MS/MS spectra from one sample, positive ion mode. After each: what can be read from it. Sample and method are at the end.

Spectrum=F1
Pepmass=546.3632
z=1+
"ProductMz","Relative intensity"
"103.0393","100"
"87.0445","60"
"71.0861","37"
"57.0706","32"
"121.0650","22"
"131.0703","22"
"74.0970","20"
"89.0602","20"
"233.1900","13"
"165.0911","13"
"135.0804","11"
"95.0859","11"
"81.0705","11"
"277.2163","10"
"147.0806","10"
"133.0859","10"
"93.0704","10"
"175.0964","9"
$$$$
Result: Composition C28H52NO9+; not identified further. Elutes at 9.3 min.
Fragment ions: 57.0706 = C4H9+; 71.0861 = C5H11+; 81.0705 = C6H9+; 87.0445 = C4H7O2+; 89.0602 = C4H9O2+; 93.0704 = C7H9+; 95.0859 = C7H11+; 103.0393 = C4H7O3+; 121.0650 = C8H9O+; 131.0703 = C6H11O3+; 135.0804 = C9H11O+; 147.0806 = C10H11O+; 165.0911 = C10H13O2+; 175.0964 = C8H15O4+; 233.1900 = C16H25O+; 277.2163 = C18H29O2+

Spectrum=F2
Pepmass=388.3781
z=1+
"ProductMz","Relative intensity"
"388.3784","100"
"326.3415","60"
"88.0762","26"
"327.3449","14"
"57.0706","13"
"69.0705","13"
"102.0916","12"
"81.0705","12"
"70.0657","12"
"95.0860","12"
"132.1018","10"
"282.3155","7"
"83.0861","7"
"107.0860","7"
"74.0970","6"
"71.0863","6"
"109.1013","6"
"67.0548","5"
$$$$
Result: Tentative composition C23H50NO3+. Elutes at 9.3 min.
Fragment ions: 57.0706 = C4H9+; 67.0548 = C5H7+; 69.0705 = C5H9+; 71.0863 = C5H11+; 81.0705 = C6H9+; 83.0861 = C6H11+; 95.0860 = C7H11+; 107.0860 = C8H11+; 109.1013 = C8H13+; 282.3155 = C19H40N+; 326.3415 = C21H44NO+ loss of C2H6O2; 388.3784 = precursor

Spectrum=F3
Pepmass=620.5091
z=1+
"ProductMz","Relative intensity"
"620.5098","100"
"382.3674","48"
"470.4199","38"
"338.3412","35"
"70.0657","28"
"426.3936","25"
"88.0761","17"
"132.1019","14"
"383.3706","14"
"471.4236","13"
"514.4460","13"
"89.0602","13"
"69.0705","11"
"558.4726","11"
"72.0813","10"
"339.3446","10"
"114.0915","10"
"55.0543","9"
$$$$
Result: C34H70NO8+ fits the precursor and fragments; [M+H]+ of C34H69NO8. Structure not assigned. Elutes at 9.3 min.
Fragment ions: 55.0543 = C4H7+; 69.0705 = C5H9+; 70.0657 = C4H8N+; 72.0813 = C4H10N+; 88.0761 = C4H10NO+; 114.0915 = C6H12NO+; 132.1019 = C6H14NO2+; 338.3412 = C22H44NO+; 382.3674 = C24H48NO2+; 426.3936 = C26H52NO3+; 470.4199 = C28H56NO4+; 514.4460 = C30H60NO5+; 558.4726 = C32H64NO6+ loss of C2H6O2; 620.5098 = precursor

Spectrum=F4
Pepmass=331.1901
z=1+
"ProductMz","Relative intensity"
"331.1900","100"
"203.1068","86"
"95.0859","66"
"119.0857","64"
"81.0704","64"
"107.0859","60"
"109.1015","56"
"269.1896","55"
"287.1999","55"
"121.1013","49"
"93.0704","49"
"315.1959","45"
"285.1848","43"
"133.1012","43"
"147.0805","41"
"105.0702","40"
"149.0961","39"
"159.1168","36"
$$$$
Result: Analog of 9-hydroxy-1,4a-dimethyl-7-propan-2-yl-2,3,4,9,10,10a-hexahydrophenanthrene-1-carboxylic acid (CC(C)c1ccc2c(c1)C(O)CC1C(C)(C(=O)O)CCCC21C); mass difference +13.9793, +O -H2. Ion C20H27O4+, neutral C20H26O4. Most simply CH2 oxidized to a carbonyl, position undetermined. The link is tentative. Elutes at 9.4 min.
Fragment ions: 81.0704 = C6H9+; 93.0704 = C7H9+; 95.0859 = C7H11+; 105.0702 = C8H9+; 107.0859 = C8H11+; 109.1015 = C8H13+; 119.0857 = C9H11+; 147.0805 = C10H11O+; 149.0961 = C10H13O+; 203.1068 = C13H15O2+; 269.1896 = C19H25O+ loss of CH2O3; 285.1848 = C19H25O2+ loss of CH2O2; 331.1900 = precursor

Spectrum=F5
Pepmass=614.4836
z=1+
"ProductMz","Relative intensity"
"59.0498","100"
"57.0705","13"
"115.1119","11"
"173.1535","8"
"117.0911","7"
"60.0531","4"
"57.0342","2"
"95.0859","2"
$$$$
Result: C31H68NO10+; most likely C31H64O10 as [M+NH4]+. No structure assigned. Likely class: Organooxygen compounds. Elutes at 9.4 min.
Structure candidates for C31H64O10 [M+NH4]+, most likely first: CCCCOCC(C)OCC(C)OCC(C)OCC(C)OCC(C)OCC(C)OCC(C)OCC(C)OCC(C)O (46%); CCCCOC(C)COC(C)COC(C)COC(C)COC(C)COC(C)COC(C)COC(C)COC(C)CO (9%); something else (45%)
Fragment ions: 57.0705 = C4H9+; 59.0498 = C3H7O+; 115.1119 = C7H15O+; 117.0911 = C6H13O2+; 173.1535 = C10H21O2+

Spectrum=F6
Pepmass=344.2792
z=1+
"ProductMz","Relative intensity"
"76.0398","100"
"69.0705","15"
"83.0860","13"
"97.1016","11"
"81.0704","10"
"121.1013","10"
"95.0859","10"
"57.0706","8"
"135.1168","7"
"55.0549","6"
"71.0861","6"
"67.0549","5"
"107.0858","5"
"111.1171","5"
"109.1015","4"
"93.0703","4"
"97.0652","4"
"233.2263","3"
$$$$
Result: Composition C19H38NO4+; not identified further. Elutes at 9.5 min.
Fragment ions: 55.0549 = C4H7+; 57.0706 = C4H9+; 67.0549 = C5H7+; 69.0705 = C5H9+; 71.0861 = C5H11+; 76.0398 = C2H6NO2+; 81.0704 = C6H9+; 83.0860 = C6H11+; 93.0703 = C7H9+; 95.0859 = C7H11+; 97.1016 = C7H13+; 107.0858 = C8H11+; 109.1015 = C8H13+; 111.1171 = C8H15+

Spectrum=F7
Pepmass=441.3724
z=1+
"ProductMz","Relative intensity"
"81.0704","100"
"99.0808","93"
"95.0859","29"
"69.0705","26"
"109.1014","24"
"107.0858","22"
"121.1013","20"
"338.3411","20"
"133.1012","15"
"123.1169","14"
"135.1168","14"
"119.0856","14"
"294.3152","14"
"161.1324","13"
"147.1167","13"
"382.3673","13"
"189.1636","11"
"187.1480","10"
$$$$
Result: Composition C30H49O2+; not identified further. Elutes at 9.5 min.
Fragment ions: 69.0705 = C5H9+; 81.0704 = C6H9+; 95.0859 = C7H11+; 99.0808 = C6H11O+; 107.0858 = C8H11+; 109.1014 = C8H13+; 119.0856 = C9H11+; 161.1324 = C12H17+; 187.1480 = C14H19+; 189.1636 = C14H21+

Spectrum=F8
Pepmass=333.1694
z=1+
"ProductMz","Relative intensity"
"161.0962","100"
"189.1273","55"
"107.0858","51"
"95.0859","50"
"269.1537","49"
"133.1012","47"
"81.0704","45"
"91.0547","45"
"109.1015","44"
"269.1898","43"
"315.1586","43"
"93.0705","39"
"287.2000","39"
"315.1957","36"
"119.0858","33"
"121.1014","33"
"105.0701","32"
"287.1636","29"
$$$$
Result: Composition C19H25O5+; not identified further. Elutes at 9.5 min.
Fragment ions: 81.0704 = C6H9+; 91.0547 = C7H7+; 93.0705 = C7H9+; 95.0859 = C7H11+; 105.0701 = C8H9+; 107.0858 = C8H11+; 109.1015 = C8H13+; 119.0858 = C9H11+; 161.0962 = C11H13O+; 189.1273 = C13H17O+; 269.1537 = C18H21O2+ loss of CH2O2 + H2O; 287.1636 = C18H23O3+ loss of CH2O2; 315.1586 = C19H23O4+ loss of H2O

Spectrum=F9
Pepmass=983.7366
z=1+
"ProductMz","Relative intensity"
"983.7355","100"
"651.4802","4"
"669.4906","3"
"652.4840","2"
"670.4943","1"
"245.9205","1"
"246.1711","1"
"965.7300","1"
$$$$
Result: No annotation. Elutes at 9.6 min.

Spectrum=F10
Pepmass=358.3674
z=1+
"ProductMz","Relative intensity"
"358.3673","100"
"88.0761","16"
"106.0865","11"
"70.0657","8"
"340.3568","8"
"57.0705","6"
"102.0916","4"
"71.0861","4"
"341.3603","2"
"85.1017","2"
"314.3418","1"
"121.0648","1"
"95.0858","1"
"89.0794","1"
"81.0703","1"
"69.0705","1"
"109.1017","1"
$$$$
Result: Composition C22H48NO2+; not identified further. Elutes at 9.6 min.
Fragment ions: 57.0705 = C4H9+; 69.0705 = C5H9+; 71.0861 = C5H11+; 81.0703 = C6H9+; 85.1017 = C6H13+; 95.0858 = C7H11+; 109.1017 = C8H13+; 314.3418 = C20H44NO+ loss of C2H4O; 340.3568 = C22H46NO+ loss of H2O; 358.3673 = precursor

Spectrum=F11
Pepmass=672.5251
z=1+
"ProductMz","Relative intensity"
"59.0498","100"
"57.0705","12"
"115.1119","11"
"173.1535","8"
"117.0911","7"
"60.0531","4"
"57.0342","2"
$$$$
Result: C34H74NO11+; most likely C34H70O11 as [M+NH4]+. No structure assigned. Likely class: Organooxygen compounds. Elutes at 9.6 min.
Structure candidates for C34H70O11 [M+NH4]+, most likely first: CCCCOC(C)COC(C)COC(C)COC(C)COC(C)COC(C)COC(C)COC(C)COC(C)COC(C)CO (20%); CCCCOCC(C)OCC(C)OCC(C)OCC(C)OCC(C)OCC(C)OCC(C)OCC(C)OCC(C)OCC(C)O (in silico) (18%); something else (62%)
Fragment ions: 57.0705 = C4H9+; 59.0498 = C3H7O+; 115.1119 = C7H15O+; 117.0911 = C6H13O2+; 173.1535 = C10H21O2+

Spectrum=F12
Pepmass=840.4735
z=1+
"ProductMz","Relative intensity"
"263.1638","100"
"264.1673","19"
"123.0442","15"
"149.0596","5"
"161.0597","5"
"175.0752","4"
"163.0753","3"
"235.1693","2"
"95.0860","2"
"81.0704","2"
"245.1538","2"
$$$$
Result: No confident match or formula. Elutes at 9.7 min.

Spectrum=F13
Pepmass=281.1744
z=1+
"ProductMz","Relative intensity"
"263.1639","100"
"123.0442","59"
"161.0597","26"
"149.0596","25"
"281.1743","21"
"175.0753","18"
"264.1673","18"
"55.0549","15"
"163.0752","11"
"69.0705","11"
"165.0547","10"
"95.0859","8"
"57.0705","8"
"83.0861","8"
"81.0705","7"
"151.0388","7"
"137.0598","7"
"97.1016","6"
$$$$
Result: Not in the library, but it fragments like 2-hydroxy-6-nonylbenzoic acid (CCCCCCCCCc1cccc(O)c1C(=O)O) offset by +15.9949 = +O. Ion C16H25O4+, neutral C16H24O4. Probably an extra oxygen (hydroxylated or oxidized form); the site is not known. The formula is firmer than the structure. Elutes at 9.7 min.
Fragment ions: 55.0549 = C4H7+; 57.0705 = C4H9+; 69.0705 = C5H9+; 83.0861 = C6H11+; 97.1016 = C7H13+; 123.0442 = C7H7O2+; 137.0598 = C8H9O2+; 149.0596 = C9H9O2+; 151.0388 = C8H7O3+; 163.0752 = C10H11O2+; 165.0547 = C9H9O3+; 263.1639 = C16H23O3+ loss of H2O; 281.1743 = precursor

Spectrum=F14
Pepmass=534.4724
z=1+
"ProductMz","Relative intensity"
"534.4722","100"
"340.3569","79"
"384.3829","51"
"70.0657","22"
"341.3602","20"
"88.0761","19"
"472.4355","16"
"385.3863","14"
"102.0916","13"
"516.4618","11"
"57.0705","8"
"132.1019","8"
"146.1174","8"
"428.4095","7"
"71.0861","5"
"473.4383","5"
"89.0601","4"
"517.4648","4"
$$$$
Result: Formula C30H63NO6 ([M+H]+), rings plus double bonds: 0. No structure assigned. Elutes at 9.7 min.
Fragment ions: 57.0705 = C4H9+; 70.0657 = C4H8N+; 71.0861 = C5H11+; 88.0761 = C4H10NO+; 102.0916 = C5H12NO+; 132.1019 = C6H14NO2+; 146.1174 = C7H16NO2+; 340.3569 = C22H46NO+; 384.3829 = C24H50NO2+; 428.4095 = C26H54NO3+; 472.4355 = C28H58NO4+ loss of C2H6O2; 516.4618 = C30H62NO5+ loss of H2O; 534.4722 = precursor

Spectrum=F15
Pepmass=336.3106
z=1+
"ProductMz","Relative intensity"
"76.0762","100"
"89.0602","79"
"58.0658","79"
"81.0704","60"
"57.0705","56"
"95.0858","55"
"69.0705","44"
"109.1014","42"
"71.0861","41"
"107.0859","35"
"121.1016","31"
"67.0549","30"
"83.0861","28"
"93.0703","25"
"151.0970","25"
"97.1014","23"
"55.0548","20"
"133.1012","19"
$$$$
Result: Composition C18H42NO4+; not identified further. Elutes at 9.7 min.
Fragment ions: 55.0548 = C4H7+; 57.0705 = C4H9+; 67.0549 = C5H7+; 69.0705 = C5H9+; 71.0861 = C5H11+; 81.0704 = C6H9+; 83.0861 = C6H11+; 93.0703 = C7H9+; 95.0858 = C7H11+; 97.1014 = C7H13+; 107.0859 = C8H11+; 109.1014 = C8H13+; 151.0970 = C6H15O4+

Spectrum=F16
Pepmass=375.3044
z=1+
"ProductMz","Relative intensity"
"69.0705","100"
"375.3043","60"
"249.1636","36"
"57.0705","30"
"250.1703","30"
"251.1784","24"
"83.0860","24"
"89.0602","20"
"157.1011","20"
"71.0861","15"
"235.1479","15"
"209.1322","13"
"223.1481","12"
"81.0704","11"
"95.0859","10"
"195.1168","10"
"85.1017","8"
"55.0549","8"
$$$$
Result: Composition C28H39+; not identified further. Elutes at 9.8 min.
Fragment ions: 55.0549 = C4H7+; 57.0705 = C4H9+; 69.0705 = C5H9+; 71.0861 = C5H11+; 81.0704 = C6H9+; 83.0860 = C6H11+; 85.1017 = C6H13+; 95.0859 = C7H11+; 157.1011 = C12H13+; 195.1168 = C15H15+; 209.1322 = C16H17+; 223.1481 = C17H19+; 235.1479 = C18H19+; 249.1636 = C19H21+; 375.3043 = precursor

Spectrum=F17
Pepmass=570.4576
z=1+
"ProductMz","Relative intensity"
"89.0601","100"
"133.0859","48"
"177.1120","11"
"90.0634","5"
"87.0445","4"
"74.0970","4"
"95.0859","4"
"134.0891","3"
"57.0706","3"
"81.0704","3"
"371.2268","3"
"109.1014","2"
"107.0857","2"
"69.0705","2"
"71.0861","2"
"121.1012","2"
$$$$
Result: C29H64NO9+; most likely C29H60O9 as [M+NH4]+. No structure assigned. Likely class: Organooxygen compounds. Elutes at 9.8 min.
Structure candidates for C29H60O9 [M+NH4]+, most likely first: CCCCCCCCCCCC(C)OCCOCCOCCOCCOCCOCCOCCOCCO (26%); CCCCCCCCCCCCCOCCOCCOCCOCCOCCOCCOCCOCCO (14%); CCCCCCCCCCC(CC)OCCOCCOCCOCCOCCOCCOCCOCCO (in silico) (4%); CCCCCCC(CCCCCC)OCCOCCOCCOCCOCCOCCOCCOCCO (in silico) (3%); something else (53%)
Fragment ions: 87.0445 = C4H7O2+; 89.0601 = C4H9O2+; 177.1120 = C8H17O4+

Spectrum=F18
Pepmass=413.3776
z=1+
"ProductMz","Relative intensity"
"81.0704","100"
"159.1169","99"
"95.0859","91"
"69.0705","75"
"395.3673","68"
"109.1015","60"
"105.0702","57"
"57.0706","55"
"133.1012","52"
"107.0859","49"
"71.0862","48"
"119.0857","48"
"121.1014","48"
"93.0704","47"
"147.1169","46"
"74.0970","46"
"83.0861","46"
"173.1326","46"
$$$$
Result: Composition C29H49O+; not identified further. Likely class: Steroids and steroid derivatives. Elutes at 9.8 min.
Structure candidates for C29H52O3 [M+H-2H2O]+, most likely first: CCC(CCC(C)C1CCC2C3CC(O)C4(O)CC(O)CCC4(C)C3CCC12C)C(C)C (6%); CCC(CCC(C)C1CCC2C3C(O)CC4(O)CC(O)CCC4(C)C3CCC12C)C(C)C (4%); something else (90%)
Fragment ions: 57.0706 = C4H9+; 69.0705 = C5H9+; 71.0862 = C5H11+; 81.0704 = C6H9+; 83.0861 = C6H11+; 93.0704 = C7H9+; 95.0859 = C7H11+; 105.0702 = C8H9+; 107.0859 = C8H11+; 109.1015 = C8H13+; 119.0857 = C9H11+; 173.1326 = C13H17+; 395.3673 = C29H47+ loss of H2O

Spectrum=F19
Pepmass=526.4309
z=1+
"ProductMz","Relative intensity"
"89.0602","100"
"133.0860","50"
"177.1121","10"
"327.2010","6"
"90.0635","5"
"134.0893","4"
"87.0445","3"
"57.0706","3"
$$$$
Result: C27H60NO8+; most likely C27H56O8 as [M+NH4]+. No structure assigned. Likely class: Organooxygen compounds. Elutes at 9.8 min.
Structure candidates for C27H56O8 [M+NH4]+, most likely first: CCCCCCCCCCCCCOCCOCCOCCOCCOCCOCCOCCO (19%); CCCCCCCCCCCC(C)OCCOCCOCCOCCOCCOCCOCCO (in silico) (10%); something else (71%)
Fragment ions: 327.2010 = C14H31O8+

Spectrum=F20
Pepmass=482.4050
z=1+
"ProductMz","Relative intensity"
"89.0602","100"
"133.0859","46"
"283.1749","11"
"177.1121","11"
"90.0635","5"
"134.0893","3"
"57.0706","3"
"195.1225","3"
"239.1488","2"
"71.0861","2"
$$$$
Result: C25H56NO7+; most likely C25H52O7 as [M+NH4]+. No structure assigned. Likely class: Organooxygen compounds. Elutes at 9.8 min.
Structure candidates for C25H52O7 [M+NH4]+, most likely first: CCCCCCCCCCCCCOCCOCCOCCOCCOCCOCCO (28%); CCCCCCCCCCCC(C)OCCOCCOCCOCCOCCOCCO (in silico) (6%); something else (66%)
Fragment ions: 283.1749 = C12H27O7+

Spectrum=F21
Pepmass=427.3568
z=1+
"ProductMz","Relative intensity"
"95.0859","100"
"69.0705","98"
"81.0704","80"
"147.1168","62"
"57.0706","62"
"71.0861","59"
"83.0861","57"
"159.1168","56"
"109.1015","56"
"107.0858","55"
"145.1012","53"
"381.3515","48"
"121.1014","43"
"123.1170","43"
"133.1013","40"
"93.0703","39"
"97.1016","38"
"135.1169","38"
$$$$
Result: Composition C29H47O2+; not identified further. Elutes at 9.9 min.
Fragment ions: 57.0706 = C4H9+; 69.0705 = C5H9+; 71.0861 = C5H11+; 81.0704 = C6H9+; 83.0861 = C6H11+; 93.0703 = C7H9+; 95.0859 = C7H11+; 97.1016 = C7H13+; 107.0858 = C8H11+; 109.1015 = C8H13+; 381.3515 = C28H45+ loss of CH2O2

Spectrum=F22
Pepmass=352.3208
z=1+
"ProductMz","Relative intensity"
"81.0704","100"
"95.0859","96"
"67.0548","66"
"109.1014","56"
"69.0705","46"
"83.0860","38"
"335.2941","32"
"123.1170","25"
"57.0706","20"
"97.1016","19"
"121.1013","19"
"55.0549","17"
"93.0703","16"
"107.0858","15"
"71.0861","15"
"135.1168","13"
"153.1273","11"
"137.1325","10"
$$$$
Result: C22H42NO2+; most likely C22H38O2 as [M+NH4]+. No structure assigned. Likely class: Fatty Acyls. Elutes at 10.0 min.
Fragment ions: 55.0549 = C4H7+; 57.0706 = C4H9+; 67.0548 = C5H7+; 69.0705 = C5H9+; 71.0861 = C5H11+; 81.0704 = C6H9+; 83.0860 = C6H11+; 93.0703 = C7H9+; 95.0859 = C7H11+; 97.1016 = C7H13+; 107.0858 = C8H11+; 109.1014 = C8H13+; 137.1325 = C10H17+; 153.1273 = C10H17O+; 335.2941 = C22H39O2+ loss of NH3

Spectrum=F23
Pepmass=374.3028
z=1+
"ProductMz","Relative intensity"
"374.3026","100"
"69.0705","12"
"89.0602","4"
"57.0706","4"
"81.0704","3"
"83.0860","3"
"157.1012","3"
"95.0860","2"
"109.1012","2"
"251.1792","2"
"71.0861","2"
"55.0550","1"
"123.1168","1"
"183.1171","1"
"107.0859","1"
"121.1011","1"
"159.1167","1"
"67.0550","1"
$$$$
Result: Composition C22H41NNaO2+; not identified further. This ion alone may not settle the call. Elutes at 10.0 min.
Fragment ions: 55.0550 = C4H7+; 57.0706 = C4H9+; 67.0550 = C5H7+; 69.0705 = C5H9+; 71.0861 = C5H11+; 81.0704 = C6H9+; 83.0860 = C6H11+; 95.0860 = C7H11+; 107.0859 = C8H11+; 109.1012 = C8H13+; 157.1012 = C12H13+; 374.3026 = precursor

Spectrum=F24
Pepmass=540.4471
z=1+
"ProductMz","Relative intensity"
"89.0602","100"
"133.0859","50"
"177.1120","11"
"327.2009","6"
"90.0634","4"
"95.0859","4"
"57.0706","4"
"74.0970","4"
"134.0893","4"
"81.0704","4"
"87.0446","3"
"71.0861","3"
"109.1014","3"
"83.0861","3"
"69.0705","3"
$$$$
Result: C28H62NO8+; most likely C28H58O8 as [M+NH4]+. No structure assigned. Likely class: Organooxygen compounds. Elutes at 10.1 min.
Structure candidates for C28H58O8 [M+NH4]+, most likely first: CCCCCCCCCCCCCCOCCOCCOCCOCCOCCOCCOCCO (38%); CCCCCCCCCCCCC(C)OCCOCCOCCOCCOCCOCCOCCO (in silico) (8%); something else (54%)
Fragment ions: 95.0859 = C7H11+; 327.2009 = C14H31O8+

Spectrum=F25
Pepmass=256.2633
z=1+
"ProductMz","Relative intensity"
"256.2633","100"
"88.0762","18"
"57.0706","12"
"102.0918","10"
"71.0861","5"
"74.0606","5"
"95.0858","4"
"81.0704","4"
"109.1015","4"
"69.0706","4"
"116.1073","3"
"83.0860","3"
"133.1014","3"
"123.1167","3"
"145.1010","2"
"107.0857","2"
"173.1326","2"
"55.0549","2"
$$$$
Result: Composition C16H34NO+; not identified further. Likely class: Fatty Acyls. Possibly formed in the source. Elutes at 10.1 min.
Fragment ions: 55.0549 = C4H7+; 57.0706 = C4H9+; 69.0706 = C5H9+; 71.0861 = C5H11+; 74.0606 = C3H8NO+; 81.0704 = C6H9+; 83.0860 = C6H11+; 88.0762 = C4H10NO+; 95.0858 = C7H11+; 102.0918 = C5H12NO+; 107.0857 = C8H11+; 109.1015 = C8H13+; 116.1073 = C6H14NO+; 256.2633 = precursor

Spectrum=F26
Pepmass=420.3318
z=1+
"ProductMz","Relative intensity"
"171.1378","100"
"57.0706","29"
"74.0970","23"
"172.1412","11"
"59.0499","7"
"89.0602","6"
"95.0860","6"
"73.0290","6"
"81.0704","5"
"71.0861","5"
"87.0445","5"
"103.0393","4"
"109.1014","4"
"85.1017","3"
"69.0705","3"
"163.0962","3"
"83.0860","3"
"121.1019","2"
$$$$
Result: Composition C22H46NO6+; not identified further. Elutes at 10.2 min.
Fragment ions: 57.0706 = C4H9+; 59.0499 = C3H7O+; 71.0861 = C5H11+; 73.0290 = C3H5O2+; 81.0704 = C6H9+; 87.0445 = C4H7O2+; 95.0860 = C7H11+; 103.0393 = C4H7O3+; 171.1378 = C10H19O2+

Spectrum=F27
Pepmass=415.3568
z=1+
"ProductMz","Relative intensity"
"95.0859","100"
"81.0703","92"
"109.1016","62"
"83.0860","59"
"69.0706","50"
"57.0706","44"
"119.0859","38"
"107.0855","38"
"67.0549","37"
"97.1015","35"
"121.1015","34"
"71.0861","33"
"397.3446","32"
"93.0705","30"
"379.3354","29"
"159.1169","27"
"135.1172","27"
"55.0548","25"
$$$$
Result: Composition C28H47O2+; not identified further. Likely class: Steroids and steroid derivatives. Elutes at 10.3 min.
Fragment ions: 55.0548 = C4H7+; 57.0706 = C4H9+; 67.0549 = C5H7+; 69.0706 = C5H9+; 71.0861 = C5H11+; 81.0703 = C6H9+; 83.0860 = C6H11+; 93.0705 = C7H9+; 95.0859 = C7H11+; 97.1015 = C7H13+; 107.0855 = C8H11+; 109.1016 = C8H13+; 119.0859 = C9H11+; 379.3354 = C28H43+ loss of 2 H2O

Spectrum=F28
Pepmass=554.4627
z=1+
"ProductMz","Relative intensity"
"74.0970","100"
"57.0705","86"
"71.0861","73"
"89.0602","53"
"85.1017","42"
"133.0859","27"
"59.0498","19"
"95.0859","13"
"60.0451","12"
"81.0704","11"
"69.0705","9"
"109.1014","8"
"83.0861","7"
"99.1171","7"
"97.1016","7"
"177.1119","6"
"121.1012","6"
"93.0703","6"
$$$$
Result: Composition C29H64NO8+; not identified further. Elutes at 10.4 min.
Fragment ions: 57.0705 = C4H9+; 59.0498 = C3H7O+; 69.0705 = C5H9+; 71.0861 = C5H11+; 81.0704 = C6H9+; 83.0861 = C6H11+; 85.1017 = C6H13+; 93.0703 = C7H9+; 95.0859 = C7H11+; 97.1016 = C7H13+; 99.1171 = C7H15+; 109.1014 = C8H13+

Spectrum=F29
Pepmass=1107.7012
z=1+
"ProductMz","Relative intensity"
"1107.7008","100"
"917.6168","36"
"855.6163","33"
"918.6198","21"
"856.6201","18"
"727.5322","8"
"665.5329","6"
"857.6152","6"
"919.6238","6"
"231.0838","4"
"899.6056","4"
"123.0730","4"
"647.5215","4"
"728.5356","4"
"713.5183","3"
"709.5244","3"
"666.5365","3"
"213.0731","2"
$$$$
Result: No annotation. Elutes at 10.4 min.

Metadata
Source given for the study: environmental samples
Acquired on: Q Exactive HF
Study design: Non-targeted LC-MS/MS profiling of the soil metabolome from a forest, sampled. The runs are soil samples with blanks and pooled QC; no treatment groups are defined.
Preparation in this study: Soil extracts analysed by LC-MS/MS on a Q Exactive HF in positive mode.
Setting: forest
Material: forest soil
Method: positive mode LC-MS/MS, Q Exactive HF
Study: Tuebingen Forest Soil Meta-Metabolome
Tags: Soil, Meta-Metabolome
Accession: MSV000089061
